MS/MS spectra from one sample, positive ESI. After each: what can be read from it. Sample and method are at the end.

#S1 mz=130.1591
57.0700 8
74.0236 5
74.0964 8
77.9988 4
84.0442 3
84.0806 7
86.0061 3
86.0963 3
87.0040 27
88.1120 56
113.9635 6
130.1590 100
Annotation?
Ion formula C8H20N+; adduct and structure open. Elutes at 6.9 min.
Peak assignments: 130.1590 C8H20N+ (precursor) | 88.1120 C5H14N+ (loss of C3H6) | 86.0963 C5H12N+ (loss of C3H8) | 74.0964 C4H12N+ (loss of C4H8) | 57.0700 C4H9+ (loss of C4H11N)

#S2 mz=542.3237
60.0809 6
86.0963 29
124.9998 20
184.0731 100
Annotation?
[M+H]+ of LPC 20:5, C28H48NO7P (rule-based lipid annotation). Elutes at 6.9 min.
Peak assignments: 184.0731 C5H15NO4P+ | 124.9998 C2H6O4P+ | 86.0963 C5H12N+ | 60.0809 C3H10N+

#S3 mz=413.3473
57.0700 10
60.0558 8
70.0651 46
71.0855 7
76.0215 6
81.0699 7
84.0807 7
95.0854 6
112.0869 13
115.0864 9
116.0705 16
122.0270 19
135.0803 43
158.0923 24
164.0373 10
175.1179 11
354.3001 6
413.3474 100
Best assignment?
Tentative: C16:0 N-Acyl Arginine (C22H44N4O3, [M+H]+), CCCCCCCCCCCCCCCC(=O)NC(CCCNC(=N)N)C(=O)O, or a close isomer. Chain, branch and double-bond positions are not determined. Elutes at 6.9 min.
Peak assignments: 413.3474 C22H45N4O3+ (precursor) | 354.3001 C21H40NO3+ (loss of CH5N3) | 175.1179 C6H15N4O2+ | 158.0923 C6H12N3O2+ | 116.0705 C5H10NO2+ | 115.0864 C5H11N2O+ | 112.0869 C5H10N3+ | 95.0854 C7H11+ | 81.0699 C6H9+ | 71.0855 C5H11+ | 70.0651 C4H8N+ | 57.0700 C4H9+

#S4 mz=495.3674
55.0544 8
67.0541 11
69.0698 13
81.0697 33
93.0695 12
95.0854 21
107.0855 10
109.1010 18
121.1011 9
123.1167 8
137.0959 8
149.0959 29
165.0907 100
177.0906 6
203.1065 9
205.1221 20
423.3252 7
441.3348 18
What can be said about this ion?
Likely formula C29H50O6 ([M+H]+, ion C29H51O6+). Elutes at 6.9 min.
Peak assignments: 441.3348 C29H45O3+ (loss of 3 H2O) | 423.3252 C29H43O2+ (loss of H8O4) | 205.1221 C13H17O2+ | 203.1065 C13H15O2+ | 177.0906 C11H13O2+ | 165.0907 C10H13O2+ | 149.0959 C10H13O+ | 137.0959 C9H13O+ | 123.1167 C9H15+ | 121.1011 C9H13+ | 109.1010 C8H13+ | 107.0855 C8H11+ | 95.0854 C7H11+ | 93.0695 C7H9+ | 81.0697 C6H9+ | 69.0698 C5H9+ | 67.0541 C5H7+ | 55.0544 C4H7+

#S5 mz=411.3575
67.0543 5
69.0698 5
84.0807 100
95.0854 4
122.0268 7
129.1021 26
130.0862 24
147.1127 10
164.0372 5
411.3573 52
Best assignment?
Likely formula C24H46N2O3 ([M+H]+, ion C24H47N2O3+). Likely class: Carboxylic acids and derivatives. Elutes at 6.9 min.
Peak assignments: 411.3573 C24H47N2O3+ (precursor) | 147.1127 C6H15N2O2+ | 130.0862 C6H12NO2+ | 129.1021 C6H13N2O+ | 95.0854 C7H11+ | 84.0807 C5H10N+ | 69.0698 C5H9+ | 67.0543 C5H7+

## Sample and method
Organism or sample type: Mus musculus
Mass spectrometer: Q Exactive
Data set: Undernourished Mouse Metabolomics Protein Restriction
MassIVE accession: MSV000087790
